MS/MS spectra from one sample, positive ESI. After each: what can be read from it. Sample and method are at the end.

{"title": "F1", "precursor_mz": 407.2412, "charge": "1+", "mz": [81.0697, 93.0696, 95.0853, 107.0852, 109.1010, 119.0852, 121.1008, 123.0437, 125.0958, 133.1008, 135.1165, 145.1008, 147.1163, 159.1165, 189.1632, 221.1163, 311.1995, 329.2100, 347.2197, 389.2312, 390.0958, 407.2415], "intensity": [46, 27, 42, 60, 45, 53, 43, 45, 43, 41, 23, 28, 43, 28, 54, 22, 34, 64, 45, 35, 31, 100], "annotation": ["C6H9+", "C7H9+", "C7H11+", "C8H11+", "C8H13+", "C9H11+", "", "C7H7O2+", "C8H13O+", "C10H13+", "C10H15+", "C11H13+", "C11H15+", "C12H15+", "C14H21+", "C13H17O3+", "C21H27O2+ loss of C2H8O4", "C21H29O3+ loss of C2H6O3", "C21H31O4+ loss of C2H4O2", "C23H33O5+ loss of H2O", "", "C23H35O6+ precursor"]}
Assignment: Likely formula C23H34O6 ([M+H]+, ion C23H35O6+). Observed at 6.2 min.

{"title": "F2", "precursor_mz": 277.2154, "charge": "1+", "mz": [67.0542, 69.0697, 79.0540, 81.0696, 83.0852, 91.0539, 93.0696, 95.0852, 105.0696, 107.0852, 109.1008, 119.0851, 121.1008, 133.1008, 135.1164, 147.1163, 149.1320, 161.1320, 163.1475, 259.0594, 259.2048, 277.2153], "intensity": [18, 11, 19, 27, 9, 10, 45, 21, 12, 27, 11, 10, 26, 13, 24, 14, 21, 12, 10, 10, 9, 100], "annotation": ["C5H7+", "C5H9+", "C6H7+", "C6H9+", "C6H11+", "C7H7+", "C7H9+", "C7H11+", "C8H9+", "C8H11+", "C8H13+", "C9H11+", "", "C10H13+", "C10H15+", "C11H15+", "C11H17+", "C12H17+", "C12H19+", "", "C18H27O+ loss of H2O", "C18H29O2+ precursor"]}
Assignment: The ion is C18H29O2+. May be an in-source fragment. Observed at 6.2 min.

{"title": "F3", "precursor_mz": 470.2522, "charge": "1+", "mz": [97.0665, 151.1137, 164.0726, 188.0697, 201.0777, 257.1152, 282.1138, 282.1499, 300.1222, 314.1389, 316.1168, 318.1321, 319.1360, 320.1650, 338.1753, 416.2209, 429.2983, 434.2310, 435.2347, 452.2412, 453.2447, 470.2509], "intensity": [7, 13, 9, 7, 16, 10, 13, 9, 30, 8, 26, 68, 8, 14, 19, 20, 16, 45, 9, 95, 19, 100], "annotation": ["", "", "", "C11H10NO2+", "C12H11NO2+•", "", "", "", "C17H18NO4+", "C18H20NO4+", "C17H18NO5+", "C17H20NO5+", "", "", "C21H24NO3+", "C27H30NO3+ loss of 3 H2O", "", "C27H32NO4+ loss of 2 H2O", "", "C27H34NO5+ loss of H2O", "", "C27H36NO6+ precursor"]}
Assignment: The ion is C27H36NO6+. Observed at 6.2 min.

{"title": "F4", "precursor_mz": 427.2828, "charge": "1+", "mz": [81.0697, 93.0696, 95.0852, 107.0852, 109.1009, 119.0852, 121.1008, 135.1164, 147.1164, 149.1320, 161.1319, 163.1476, 185.1319, 201.1632, 213.1268, 321.2560, 349.2513, 350.2546, 367.2617, 368.2651, 385.2725, 427.2821], "intensity": [13, 9, 17, 14, 12, 10, 10, 14, 9, 8, 10, 10, 12, 9, 27, 13, 86, 14, 100, 16, 10, 20], "annotation": ["C6H9+", "C7H9+", "C7H11+", "C8H11+", "C8H13+", "C9H11+", "", "C10H15+", "C11H15+", "C11H17+", "C12H17+", "C12H19+", "C14H17+", "C15H21+", "C15H17O+", "C24H33+", "C25H33O+ loss of C2H6O3", "", "C25H35O2+ loss of C2H4O2", "", "C25H37O3+ loss of C2H2O", "C27H39O4+ precursor"]}
Assignment: The ion is C27H39O4+. Observed at 6.2 min.

{"title": "F5", "precursor_mz": 458.2524, "charge": "1+", "mz": [81.0697, 84.0442, 93.0696, 95.0853, 105.0696, 107.0852, 119.0852, 131.0851, 143.0851, 145.1008, 147.1163, 157.1007, 159.1163, 178.0858, 188.0549, 196.0963, 199.1476, 259.1685, 299.1995, 380.2206, 441.2986, 458.2500], "intensity": [20, 20, 17, 15, 24, 20, 20, 18, 25, 15, 34, 30, 16, 24, 22, 48, 100, 32, 59, 15, 26, 29], "annotation": ["C6H9+", "C4H6NO+", "C7H9+", "C7H11+", "C8H9+", "C8H11+", "C9H11+", "C10H11+", "C11H11+", "C11H13+", "C11H15+", "C12H13+", "C12H15+", "C10H12NO2+", "C7H10NO5+", "C10H14NO3+", "C15H19+", "C17H23O2+", "C20H27O2+", "C24H30NO3+ loss of C2H6O3", "", "C26H36NO6+ precursor"]}
Assignment: The ion is C26H36NO6+. Observed at 6.3 min.

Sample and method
Species: Alternaria
Instrument: Q Exactive
Material: fungal culture extract
Method: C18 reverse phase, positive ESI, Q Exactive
Time: 3 weeks
Extract: ethyl acetate
Dataset: Chemical and Genetic Fungal Diversity
